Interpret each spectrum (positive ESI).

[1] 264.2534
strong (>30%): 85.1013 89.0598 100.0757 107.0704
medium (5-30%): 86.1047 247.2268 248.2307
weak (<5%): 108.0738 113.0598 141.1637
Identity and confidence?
The ion is C14H34NO3+. Likely class: Organooxygen compounds. It comes off at 0.5 min.
Peak formulas, by exact mass: 85.1013 C6H13+ (C8H21NO3 lost) | 107.0704 C4H11O3+ (C10H23N lost) | 141.1637 C10H21+ (C4H13NO3 lost) | 247.2268 C14H31O3+ (NH3 lost)

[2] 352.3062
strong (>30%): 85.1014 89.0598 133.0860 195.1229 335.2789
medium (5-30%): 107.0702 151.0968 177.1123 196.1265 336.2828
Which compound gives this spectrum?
Likely formula C18H38O5 ([M+NH4]+, ion C18H42NO5+). Likely class: Organooxygen compounds. It comes off at 0.6 min.
Candidates for C18H38O5 [M+NH4]+, with the chance of each: 2-[2-[2-(2-decoxyethoxy)ethoxy]ethoxy]ethanol, CCCCCCCCCCOCCOCCOCCOCCO 37% | 2-[2-[2-[2-(8-methylnonoxy)ethoxy]ethoxy]ethoxy]ethanol, CC(C)CCCCCCCOCCOCCOCCOCCO 5% | something else 58%
Peak formulas, by exact mass: 85.1014 C6H13+ | 107.0702 C4H11O3+ | 151.0968 C6H15O4+ | 195.1229 C8H19O5+ (C10H23N lost) | 335.2789 C18H39O5+ (NH3 lost)

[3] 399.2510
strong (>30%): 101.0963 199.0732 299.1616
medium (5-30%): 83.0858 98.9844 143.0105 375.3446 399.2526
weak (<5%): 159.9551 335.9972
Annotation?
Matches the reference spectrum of Tri(butoxyethyl)phosphate. Formula C18H39O7P, ion [M+H]+, structure CCCCOCCOP(=O)(OCCOCCCC)OCCOCCCC. (Organic acids and derivatives > Organic phosphoric acids and derivatives). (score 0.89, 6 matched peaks). It comes off at 0.5 min.
Peak formulas, by exact mass: 83.0858 C6H11+ | 98.9844 H4O4P+ | 101.0963 C6H13O+ from *CCOCCCC | 143.0105 C2H8O5P+ | 199.0732 C6H16O5P+ | 299.1616 C12H28O6P+ from *OP(=O)(OCCOCCCC)OCCOCCCC | 399.2526 C18H40O7P+ (precursor)

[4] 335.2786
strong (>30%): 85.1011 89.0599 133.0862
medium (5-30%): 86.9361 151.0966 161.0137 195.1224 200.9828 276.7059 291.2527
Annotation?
Likely formula C18H38O5 ([M+H]+, ion C18H39O5+). Likely class: Organooxygen compounds. It comes off at 0.6 min.
Candidates for C18H38O5 [M+H]+, with the chance of each: 2-[2-[2-(2-decoxyethoxy)ethoxy]ethoxy]ethanol, CCCCCCCCCCOCCOCCOCCOCCO 44% | 2-[2-[2-[2-(8-methylnonoxy)ethoxy]ethoxy]ethoxy]ethanol, CC(C)CCCCCCCOCCOCCOCCOCCO 4% | 2-[2-[2-[2-(3-methylnonoxy)ethoxy]ethoxy]ethoxy]ethanol, CCCCCCC(C)CCOCCOCCOCCOCCO 3% | something else 49%
Peak formulas, by exact mass: 85.1011 C6H13+ | 151.0966 C6H15O4+ (C12H24O lost) | 195.1224 C8H19O5+ (C10H20 lost) | 291.2527 C16H35O4+ (C2H4O lost)

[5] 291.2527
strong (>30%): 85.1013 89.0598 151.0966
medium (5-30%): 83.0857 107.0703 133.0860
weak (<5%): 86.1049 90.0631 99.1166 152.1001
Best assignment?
The ion is C16H35O4+. Likely class: Organooxygen compounds. It comes off at 0.6 min.
Peak formulas, by exact mass: 83.0857 C6H11+ | 85.1013 C6H13+ | 99.1166 C7H15+ (C9H20O4 lost) | 107.0703 C4H11O3+ (C12H24O lost) | 151.0966 C6H15O4+ (C10H20 lost)

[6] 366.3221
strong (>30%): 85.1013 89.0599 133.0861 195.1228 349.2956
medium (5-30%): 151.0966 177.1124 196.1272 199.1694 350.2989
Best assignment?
Likely formula C19H40O5 ([M+NH4]+, ion C19H44NO5+). Likely class: Organooxygen compounds. It comes off at 0.6 min.
Candidates for C19H40O5 [M+NH4]+, with the chance of each: 2-[2-[2-(2-undecoxyethoxy)ethoxy]ethoxy]ethanol, CCCCCCCCCCCOCCOCCOCCOCCO 49% | something else 51%
Peak formulas, by exact mass: 85.1013 C6H13+ | 151.0966 C6H15O4+ | 195.1228 C8H19O5+ (C11H25N lost) | 199.1694 C12H23O2+ (C7H21NO3 lost) | 349.2956 C19H41O5+ (NH3 lost)

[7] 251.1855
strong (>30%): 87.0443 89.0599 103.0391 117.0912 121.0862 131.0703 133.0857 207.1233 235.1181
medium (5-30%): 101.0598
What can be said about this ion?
Likely formula C12H26O5 ([M+H]+, ion C12H27O5+). Likely class: Organooxygen compounds. It comes off at 0.7 min.
Peak formulas, by exact mass: 87.0443 C4H7O2+ (C8H20O3 lost) | 89.0599 C4H9O2+ (C8H18O3 lost) | 101.0598 C5H9O2+ (C7H18O3 lost) | 103.0391 C4H7O3+ (C8H20O2 lost) | 117.0912 C6H13O2+ (C6H14O3 lost) | 121.0862 C5H13O3+ (C7H14O2 lost) | 131.0703 C6H11O3+ (C6H16O2 lost) | 133.0857 C6H13O3+ (C6H14O2 lost) | 207.1233 C9H19O5+ (C3H8 lost)

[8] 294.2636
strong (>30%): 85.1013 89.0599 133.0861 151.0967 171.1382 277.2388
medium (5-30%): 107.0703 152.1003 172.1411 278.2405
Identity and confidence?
Likely formula C15H32O4 ([M+NH4]+, ion C15H36NO4+). Likely class: Organooxygen compounds. It comes off at 0.6 min.
Candidates for C15H32O4 [M+NH4]+, with the chance of each: 2-[2-(2-nonoxyethoxy)ethoxy]ethanol, CCCCCCCCCOCCOCCOCCO 41% | 2-[2-[2-(3-methyloctoxy)ethoxy]ethoxy]ethanol, CCCCCC(C)CCOCCOCCOCCO 4% | 2-[2-[2-(7-methyloctoxy)ethoxy]ethoxy]ethanol, CC(C)CCCCCCOCCOCCOCCO 3% | something else 52%
Peak formulas, by exact mass: 85.1013 C6H13+ | 107.0703 C4H11O3+ (C11H25NO lost) | 151.0967 C6H15O4+ (C9H21N lost)

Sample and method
Instrument: Q Exactive
This injection: run type: pooled QC; method: HILIC positive DDA Q Exactive
Dataset: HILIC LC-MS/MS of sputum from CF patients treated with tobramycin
Keywords: Cystic fibrosis, HILIC, Sputum
Accession: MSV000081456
